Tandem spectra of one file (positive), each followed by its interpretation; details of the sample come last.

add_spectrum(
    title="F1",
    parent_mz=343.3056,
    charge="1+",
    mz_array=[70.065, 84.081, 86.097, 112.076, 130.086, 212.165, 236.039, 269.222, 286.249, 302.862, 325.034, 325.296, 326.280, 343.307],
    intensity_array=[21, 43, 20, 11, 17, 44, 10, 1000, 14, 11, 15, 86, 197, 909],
    ion=["", "C5H10N+", "", "", "", "C12H22NO2+", "", "C15H29N2O2+ loss of C3H10N2", "", "", "", "C18H37N4O+ loss of H2O", "C18H36N3O2+ loss of NH3", "C18H39N4O2+ (precursor)"]
)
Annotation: Best ion formula, uncertain: C18H39N4O2+. Estimated probability 0.79. tR 178 s.

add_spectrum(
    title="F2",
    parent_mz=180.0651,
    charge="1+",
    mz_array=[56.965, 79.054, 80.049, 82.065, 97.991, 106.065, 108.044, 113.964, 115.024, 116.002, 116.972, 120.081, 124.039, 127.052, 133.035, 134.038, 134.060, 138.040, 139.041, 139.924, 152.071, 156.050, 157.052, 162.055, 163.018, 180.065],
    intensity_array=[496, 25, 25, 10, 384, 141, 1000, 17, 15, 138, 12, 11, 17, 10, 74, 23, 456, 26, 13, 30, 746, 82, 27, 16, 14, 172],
    ion=["", "", "", "", "", "C7H8N+ loss of C2H2O3", "C6H6NO+ loss of C3H4O2", "", "", "", "", "", "", "", "", "", "C8H8NO+ loss of CH2O2", "", "", "", "C8H10NO2+ loss of CO", "", "", "", "", "C9H10NO3+ (precursor)"]
)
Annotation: Ion formula C9H10NO3+; adduct and structure open. Estimated probability 0.93. tR 173 s.

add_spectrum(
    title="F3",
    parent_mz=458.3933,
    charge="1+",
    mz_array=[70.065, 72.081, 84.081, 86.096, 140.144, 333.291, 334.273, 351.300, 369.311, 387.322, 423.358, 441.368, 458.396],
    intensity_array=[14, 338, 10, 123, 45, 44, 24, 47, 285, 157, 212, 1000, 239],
    ion=["", "C4H10N+", "", "C5H12N+", "C9H18N+", "", "", "", "C21H41N2O3+ loss of C4H11NO", "C21H43N2O4+ loss of C4H9N", "C25H47N2O3+ loss of H2O + NH3", "C25H49N2O4+ loss of NH3", "C25H52N3O4+ (precursor)"]
)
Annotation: Best ion formula, uncertain: C25H52N3O4+. Estimated probability 0.87. tR 213 s.

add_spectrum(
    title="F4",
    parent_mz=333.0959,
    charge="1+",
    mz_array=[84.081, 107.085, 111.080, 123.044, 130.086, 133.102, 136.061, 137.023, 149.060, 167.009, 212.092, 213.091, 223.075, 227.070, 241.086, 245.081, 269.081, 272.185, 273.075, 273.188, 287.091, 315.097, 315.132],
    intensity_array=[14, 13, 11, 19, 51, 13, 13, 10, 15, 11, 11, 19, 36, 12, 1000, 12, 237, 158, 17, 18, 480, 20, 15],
    ion=["", "", "", "", "", "", "", "", "", "", "", "", "", "", "C15H13O3+ loss of C2H4O4", "", "C16H13O4+ loss of CH2O2 + H2O", "", "", "", "C16H15O5+ loss of CH2O2", "", ""]
)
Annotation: Ion C17H17O7+, likely [M+H]+ of C17H16O7; structure open. Estimated probability 0.94. tR 191 s.

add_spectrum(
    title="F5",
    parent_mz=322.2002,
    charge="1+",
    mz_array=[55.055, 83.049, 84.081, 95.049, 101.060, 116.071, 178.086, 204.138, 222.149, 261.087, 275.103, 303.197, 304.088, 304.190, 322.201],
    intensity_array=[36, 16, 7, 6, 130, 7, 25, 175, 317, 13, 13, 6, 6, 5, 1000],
    ion=["C4H7+", "C5H7O+", "", "", "C5H9O2+", "", "C10H12NO2+", "C13H18NO+", "C13H20NO2+", "", "", "", "", "", "C18H28NO4+ (precursor)"]
)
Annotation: Ion formula C18H28NO4+; adduct and structure open. Estimated probability 1.00. tR 196 s.

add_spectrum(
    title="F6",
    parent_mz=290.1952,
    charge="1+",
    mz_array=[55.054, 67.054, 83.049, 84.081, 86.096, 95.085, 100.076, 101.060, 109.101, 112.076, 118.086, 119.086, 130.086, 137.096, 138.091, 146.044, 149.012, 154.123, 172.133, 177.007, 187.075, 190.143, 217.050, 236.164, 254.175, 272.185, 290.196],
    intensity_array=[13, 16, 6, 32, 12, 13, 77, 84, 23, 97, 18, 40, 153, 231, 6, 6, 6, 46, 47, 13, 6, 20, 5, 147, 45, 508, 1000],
    ion=["", "", "", "C5H10N+", "", "", "C5H10NO+", "C5H9O2+", "C8H13+", "C6H10NO+", "", "C9H11+", "C6H12NO2+", "C9H13O+", "", "", "", "C9H16NO+", "C9H18NO2+", "", "", "", "", "C14H22NO2+ loss of 3 H2O", "C14H24NO3+ loss of 2 H2O", "C14H26NO4+ loss of H2O", "C14H28NO5+ (precursor)"]
)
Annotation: Ion C14H28NO5+, likely [M+H]+ of C14H27NO5; structure open. Estimated probability 0.99. tR 171 s.

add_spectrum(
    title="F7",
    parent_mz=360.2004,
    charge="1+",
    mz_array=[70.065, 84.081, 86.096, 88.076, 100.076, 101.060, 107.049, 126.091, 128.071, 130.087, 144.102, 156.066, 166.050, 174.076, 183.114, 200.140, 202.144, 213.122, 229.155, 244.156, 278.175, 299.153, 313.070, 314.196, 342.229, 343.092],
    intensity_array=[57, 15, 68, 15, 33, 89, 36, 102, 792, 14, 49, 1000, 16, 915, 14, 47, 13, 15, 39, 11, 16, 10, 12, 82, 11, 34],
    ion=["C4H8N+", "", "C5H12N+", "", "", "C5H9O2+", "", "C7H12NO+", "C6H10NO2+", "", "C7H14NO2+", "C7H10NO3+", "", "C7H12NO4+", "", "", "", "", "", "", "", "", "", "C16H28NO5+ loss of CH2O2", "", ""]
)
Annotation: Ion formula C17H30NO7+; adduct and structure open. Likely class: Carboxylic acids and derivatives. Estimated probability 0.97. tR 192 s.

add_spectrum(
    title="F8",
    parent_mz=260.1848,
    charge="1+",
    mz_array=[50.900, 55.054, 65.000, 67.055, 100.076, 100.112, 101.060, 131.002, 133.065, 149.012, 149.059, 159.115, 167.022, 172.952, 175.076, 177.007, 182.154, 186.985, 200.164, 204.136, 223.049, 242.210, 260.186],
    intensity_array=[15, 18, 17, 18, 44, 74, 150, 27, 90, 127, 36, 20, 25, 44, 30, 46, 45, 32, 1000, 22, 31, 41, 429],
    ion=["", "", "", "", "C5H10NO+", "C6H14N+", "C5H9O2+", "", "C9H9O+", "", "", "", "", "", "", "", "C11H20NO+ loss of C2H6O3", "", "C11H22NO2+ loss of C2H4O2", "", "", "", "C13H26NO4+ (precursor)"]
)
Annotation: Ion formula C13H26NO4+; adduct and structure open. Estimated probability 0.99. tR 202 s.

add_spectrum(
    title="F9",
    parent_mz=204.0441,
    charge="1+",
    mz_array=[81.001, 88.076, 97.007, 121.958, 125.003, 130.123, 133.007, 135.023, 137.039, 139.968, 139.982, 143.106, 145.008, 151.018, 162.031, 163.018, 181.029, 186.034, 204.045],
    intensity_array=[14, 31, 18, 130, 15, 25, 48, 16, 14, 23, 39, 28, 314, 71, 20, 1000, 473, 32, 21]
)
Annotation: Ion formula C14H6NO+; adduct and structure open. May be an in-source fragment. Estimated probability 0.98. tR 201 s.

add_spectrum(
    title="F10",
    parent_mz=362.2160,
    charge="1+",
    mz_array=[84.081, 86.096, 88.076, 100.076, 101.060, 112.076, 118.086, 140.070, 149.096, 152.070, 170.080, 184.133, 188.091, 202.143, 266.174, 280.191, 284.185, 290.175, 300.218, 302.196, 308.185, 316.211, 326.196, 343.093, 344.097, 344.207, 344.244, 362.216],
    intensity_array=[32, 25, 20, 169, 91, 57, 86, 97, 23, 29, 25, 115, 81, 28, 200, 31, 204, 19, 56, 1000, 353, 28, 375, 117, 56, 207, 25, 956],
    ion=["", "", "", "C5H10NO+", "C5H9O2+", "C6H10NO+", "C5H12NO2+", "C7H10NO2+", "", "", "", "C10H18NO2+", "C8H14NO4+", "", "C15H24NO3+ loss of C2H8O4", "", "C15H26NO4+ loss of C2H6O3", "", "C16H30NO4+ loss of CH2O3", "C15H28NO5+ loss of C2H4O2", "C17H26NO4+ loss of 3 H2O", "", "C17H28NO5+ loss of 2 H2O", "", "", "C17H30NO6+ loss of H2O", "", "C17H32NO7+ (precursor)"]
)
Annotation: Ion C17H32NO7+, likely [M+H]+ of C17H31NO7; structure open. Estimated probability 0.95. tR 187 s.

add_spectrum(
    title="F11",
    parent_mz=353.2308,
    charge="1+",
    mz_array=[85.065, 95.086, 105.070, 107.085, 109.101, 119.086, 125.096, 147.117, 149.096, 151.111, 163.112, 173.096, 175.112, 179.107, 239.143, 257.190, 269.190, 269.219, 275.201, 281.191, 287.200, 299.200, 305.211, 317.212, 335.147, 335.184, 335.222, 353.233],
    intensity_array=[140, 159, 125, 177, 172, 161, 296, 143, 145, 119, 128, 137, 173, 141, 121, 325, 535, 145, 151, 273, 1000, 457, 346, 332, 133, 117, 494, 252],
    ion=["C5H9O+", "C7H11+", "C8H9+", "C8H11+", "C8H13+", "C9H11+", "C8H13O+", "C11H15+", "C10H13O+", "C10H15O+", "C11H15O+", "C12H13O+", "C12H15O+", "C11H15O2+", "C17H19O+", "C18H25O+ loss of C2H8O4", "C19H25O+ loss of CH8O4", "", "C18H27O2+ loss of C2H6O3", "C20H25O+ loss of H8O4", "C19H27O2+ loss of CH6O3", "C20H27O2+ loss of 3 H2O", "C19H29O3+ loss of CH4O2", "C20H29O3+ loss of 2 H2O", "", "", "C20H31O4+ loss of H2O", "C20H33O5+ (precursor)"]
)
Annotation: Precursor ion composition C20H33O5+; no structure assigned. tR 211 s.

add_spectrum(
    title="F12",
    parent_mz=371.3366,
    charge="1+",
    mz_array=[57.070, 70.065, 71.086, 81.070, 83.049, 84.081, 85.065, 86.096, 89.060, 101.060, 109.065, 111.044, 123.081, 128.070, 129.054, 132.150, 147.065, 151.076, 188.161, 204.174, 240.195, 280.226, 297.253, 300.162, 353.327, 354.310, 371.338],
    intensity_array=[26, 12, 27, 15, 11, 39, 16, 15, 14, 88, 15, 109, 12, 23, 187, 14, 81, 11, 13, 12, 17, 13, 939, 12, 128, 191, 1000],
    ion=["", "", "", "", "", "C5H10N+", "", "", "", "C5H9O2+", "", "C6H7O2+", "", "", "", "", "", "", "", "", "", "", "C17H33N2O2+ loss of C3H10N2", "", "C20H41N4O+ loss of H2O", "C20H40N3O2+ loss of NH3", "C20H43N4O2+ (precursor)"]
)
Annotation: Best ion formula, uncertain: C20H43N4O2+. Estimated probability 0.83. tR 204 s.

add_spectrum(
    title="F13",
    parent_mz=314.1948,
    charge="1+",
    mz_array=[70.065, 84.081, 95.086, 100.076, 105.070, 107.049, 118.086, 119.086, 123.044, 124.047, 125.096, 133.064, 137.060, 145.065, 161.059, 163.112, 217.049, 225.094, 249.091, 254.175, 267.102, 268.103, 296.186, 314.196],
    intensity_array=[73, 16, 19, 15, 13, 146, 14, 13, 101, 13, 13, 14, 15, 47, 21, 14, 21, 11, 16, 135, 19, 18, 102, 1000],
    ion=["C4H8N+", "C5H10N+", "C7H11+", "C5H10NO+", "C8H9+", "C7H7O+", "C5H12NO2+", "C9H11+", "C7H7O2+", "", "C8H13O+", "C9H9O+", "C8H9O2+", "C10H9O+", "C10H9O2+", "C11H15O+", "", "", "", "C14H24NO3+ loss of C2H4O2", "", "", "C16H26NO4+ loss of H2O", "C16H28NO5+ (precursor)"]
)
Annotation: Ion C16H28NO5+, likely [M+H]+ of C16H27NO5; structure open. Estimated probability 0.71. tR 214 s.

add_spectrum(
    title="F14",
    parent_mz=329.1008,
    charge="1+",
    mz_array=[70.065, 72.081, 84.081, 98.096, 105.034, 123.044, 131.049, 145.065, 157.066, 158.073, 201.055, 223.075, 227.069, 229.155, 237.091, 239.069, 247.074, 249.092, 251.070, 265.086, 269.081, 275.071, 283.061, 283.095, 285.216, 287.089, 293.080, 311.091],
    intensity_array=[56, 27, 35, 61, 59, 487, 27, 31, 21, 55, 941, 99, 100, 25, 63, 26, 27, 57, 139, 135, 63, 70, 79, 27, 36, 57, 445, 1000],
    ion=["", "", "", "", "C7H5O+", "C7H7O2+", "", "", "", "", "C12H9O3+", "C15H11O2+", "", "", "C16H13O2+ loss of C2H4O4", "", "", "C17H13O2+ loss of CH4O4", "C16H11O3+ loss of C2H6O3", "C17H13O3+ loss of CH2O2 + H2O", "C16H13O4+ loss of C2H4O2", "C18H11O3+ loss of 3 H2O", "C16H11O5+ loss of C2H6O", "", "", "", "C18H13O4+ loss of 2 H2O", "C18H15O5+ loss of H2O"]
)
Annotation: Ion C18H17O6+, likely [M+H]+ of C18H16O6; structure open. Estimated probability 0.95. tR 183 s.

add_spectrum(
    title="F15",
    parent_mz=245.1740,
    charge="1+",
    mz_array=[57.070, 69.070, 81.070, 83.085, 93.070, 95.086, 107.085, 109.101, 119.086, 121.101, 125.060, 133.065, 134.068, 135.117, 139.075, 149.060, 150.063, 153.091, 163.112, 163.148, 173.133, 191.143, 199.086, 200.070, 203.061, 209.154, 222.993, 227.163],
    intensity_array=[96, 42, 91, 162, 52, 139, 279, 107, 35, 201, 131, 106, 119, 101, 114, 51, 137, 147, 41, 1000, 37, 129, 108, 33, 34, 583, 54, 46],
    ion=["C4H9+", "C5H9+", "C6H9+", "C6H11+", "C7H9+", "C7H11+", "C8H11+", "C8H13+", "", "C9H13+", "C7H9O2+", "C9H9O+", "", "C10H15+", "", "", "", "", "C11H15O+ loss of C2H10O3", "C12H19+ loss of CH6O4", "", "C13H19O+ loss of 3 H2O", "", "", "", "C13H21O2+ loss of 2 H2O", "", "C13H23O3+ loss of H2O"]
)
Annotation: Ion C13H25O4+, likely [M+H]+ of C13H24O4; structure open. Estimated probability 0.96. tR 209 s.

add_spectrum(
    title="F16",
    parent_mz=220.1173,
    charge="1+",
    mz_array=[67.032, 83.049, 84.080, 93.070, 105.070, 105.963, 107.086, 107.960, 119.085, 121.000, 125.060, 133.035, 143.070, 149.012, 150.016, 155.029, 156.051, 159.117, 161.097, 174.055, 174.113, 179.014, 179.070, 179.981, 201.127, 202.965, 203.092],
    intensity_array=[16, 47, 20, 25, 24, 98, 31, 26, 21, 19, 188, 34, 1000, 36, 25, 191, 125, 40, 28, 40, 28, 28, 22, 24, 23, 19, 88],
    ion=["", "C5H7O+", "", "", "", "", "", "", "", "", "C7H9O2+ loss of C2H9NO3", "", "C7H11O3+ loss of C2H7NO2", "", "", "", "", "", "", "", "", "", "", "", "", "", "C9H15O5+ loss of NH3"]
)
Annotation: Ion C9H18NO5+, likely [M+NH4]+ of C9H14O5; structure open. Estimated probability 0.96. tR 195 s.

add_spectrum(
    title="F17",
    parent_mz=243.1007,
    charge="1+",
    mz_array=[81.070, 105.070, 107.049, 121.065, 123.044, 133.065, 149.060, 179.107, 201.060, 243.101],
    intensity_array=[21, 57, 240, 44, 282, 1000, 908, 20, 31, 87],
    ion=["", "C8H9+", "C7H7O+", "C8H9O+", "C7H7O2+", "C9H9O+", "C9H9O2+ loss of C6H6O", "", "", "C15H15O3+ (precursor)"]
)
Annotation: Tentative: Equol (C15H14O3, [M+H]+), Oc1ccc(C2COc3cc(O)ccc3C2)cc1, or a close isomer. Class: Phenylpropanoids and polyketides > Isoflavonoids. tR 208 s.

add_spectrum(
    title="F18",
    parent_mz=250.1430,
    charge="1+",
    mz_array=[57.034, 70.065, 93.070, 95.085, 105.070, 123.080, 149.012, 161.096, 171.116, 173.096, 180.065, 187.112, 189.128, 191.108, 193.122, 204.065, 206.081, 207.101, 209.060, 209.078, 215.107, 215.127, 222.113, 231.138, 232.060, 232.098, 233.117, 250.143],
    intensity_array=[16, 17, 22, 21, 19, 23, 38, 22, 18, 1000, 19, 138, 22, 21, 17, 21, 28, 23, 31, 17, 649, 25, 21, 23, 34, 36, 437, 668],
    ion=["", "", "", "", "", "", "", "", "", "C12H13O+ loss of C2H7NO2", "", "C13H15O+ loss of CH5NO2", "", "", "", "", "", "", "", "", "C14H15O2+ loss of H2O + NH3", "", "", "", "", "", "C14H17O3+ loss of NH3", "C14H20NO3+ (precursor)"]
)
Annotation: Ion formula C14H20NO3+; adduct and structure open. Estimated probability 1.00. tR 184 s.

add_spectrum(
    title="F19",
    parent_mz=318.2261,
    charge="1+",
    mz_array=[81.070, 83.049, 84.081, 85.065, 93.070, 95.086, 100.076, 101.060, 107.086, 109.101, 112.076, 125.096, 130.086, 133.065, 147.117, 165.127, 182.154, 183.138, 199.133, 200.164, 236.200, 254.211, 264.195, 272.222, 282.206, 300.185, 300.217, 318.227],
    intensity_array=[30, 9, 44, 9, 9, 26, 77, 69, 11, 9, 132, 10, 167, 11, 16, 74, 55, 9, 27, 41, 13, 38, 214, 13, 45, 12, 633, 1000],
    ion=["C6H9+", "", "C5H10N+", "", "", "C7H11+", "C5H10NO+", "C5H9O2+", "", "", "C6H10NO+", "", "C6H12NO2+", "", "", "C11H17O+", "C11H20NO+", "", "C11H19O3+", "C11H22NO2+", "", "C15H28NO2+ loss of CH2O2 + H2O", "C16H26NO2+ loss of 3 H2O", "", "C16H28NO3+ loss of 2 H2O", "", "C16H30NO4+ loss of H2O", "C16H32NO5+ (precursor)"]
)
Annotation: Ion C16H32NO5+, likely [M+H]+ of C16H31NO5; structure open. Estimated probability 1.00. tR 207 s.

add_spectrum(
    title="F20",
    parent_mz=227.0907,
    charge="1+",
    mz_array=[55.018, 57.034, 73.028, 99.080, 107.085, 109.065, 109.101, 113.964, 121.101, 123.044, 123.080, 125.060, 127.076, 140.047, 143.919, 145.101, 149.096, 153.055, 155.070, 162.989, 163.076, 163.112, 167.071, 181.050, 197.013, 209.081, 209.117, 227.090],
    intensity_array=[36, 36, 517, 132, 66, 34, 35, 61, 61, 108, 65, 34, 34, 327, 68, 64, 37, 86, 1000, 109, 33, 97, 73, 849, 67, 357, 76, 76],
    ion=["", "", "C3H5O2+", "C6H11O+", "C8H11+", "", "", "", "C9H13+", "C7H7O2+", "C8H11O+", "", "", "C7H8O3+•", "", "", "", "C8H9O3+ loss of C3H6O2", "C8H11O3+ loss of C3H4O2", "", "", "", "C9H11O3+ loss of C2H4O2", "C9H9O4+ loss of C2H6O", "", "C11H13O4+ loss of H2O", "", "C11H15O5+ (precursor)"]
)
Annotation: Ion C11H15O5+, likely [M+H]+ of C11H14O5; structure open. Estimated probability 0.96. tR 191 s.
Structure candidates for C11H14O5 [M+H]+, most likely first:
- 0.44 COc1cc(C(=O)CCO)cc(OC)c1O
- 0.03 COc1cc(C(=O)CCO)cc(CO)c1O
- 0.53 something else

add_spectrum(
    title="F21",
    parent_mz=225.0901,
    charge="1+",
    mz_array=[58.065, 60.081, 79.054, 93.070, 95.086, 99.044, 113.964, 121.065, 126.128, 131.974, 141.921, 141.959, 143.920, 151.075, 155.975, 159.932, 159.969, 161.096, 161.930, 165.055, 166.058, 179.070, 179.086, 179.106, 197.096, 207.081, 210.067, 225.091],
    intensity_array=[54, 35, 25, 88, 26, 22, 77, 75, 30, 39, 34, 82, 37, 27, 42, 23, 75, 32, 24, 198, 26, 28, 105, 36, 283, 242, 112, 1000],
    ion=["", "", "C6H7+", "C7H9+", "", "C5H7O2+", "", "C8H9O+", "", "", "", "", "", "", "", "", "", "", "", "", "", "", "C14H11+ loss of CH2O2", "", "C14H13O+ loss of CO", "C15H11O+ loss of H2O", "C14H10O2+•", "C15H13O2+ (precursor)"]
)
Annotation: Ion formula C15H13O2+; adduct and structure open. Estimated probability 0.98. tR 216 s.

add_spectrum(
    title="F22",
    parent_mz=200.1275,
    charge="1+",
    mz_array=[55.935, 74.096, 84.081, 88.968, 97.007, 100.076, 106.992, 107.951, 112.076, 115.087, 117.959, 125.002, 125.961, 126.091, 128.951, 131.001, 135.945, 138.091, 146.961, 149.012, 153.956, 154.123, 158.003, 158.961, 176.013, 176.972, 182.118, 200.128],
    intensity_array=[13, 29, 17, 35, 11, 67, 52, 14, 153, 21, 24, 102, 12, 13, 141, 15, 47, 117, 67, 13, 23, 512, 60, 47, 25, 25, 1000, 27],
    ion=["", "", "", "", "", "C5H10NO+", "", "", "C6H10NO+ loss of C4H8O2", "", "", "", "", "", "", "", "", "C8H12NO+ loss of C2H6O2", "", "", "", "C9H16NO+ loss of CH2O2", "", "", "", "", "C10H16NO2+ loss of H2O", "C10H18NO3+ (precursor)"]
)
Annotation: Ion C10H18NO3+, likely [M+H]+ of C10H17NO3; structure open. Estimated probability 0.95. tR 203 s.
Structure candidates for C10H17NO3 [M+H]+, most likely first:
- 0.48 5-(2-oxopiperidin-1-yl)pentanoic acid, O=C(O)CCCCN1CCCCC1=O
- 0.52 something else

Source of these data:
Organism or sample type: Equus quagga boehmi
Instrument: Q Exactive
Method: LC-MS/MS, Q Exactive, DDA
Material: feces
Extract: 50% methanol
Dataset: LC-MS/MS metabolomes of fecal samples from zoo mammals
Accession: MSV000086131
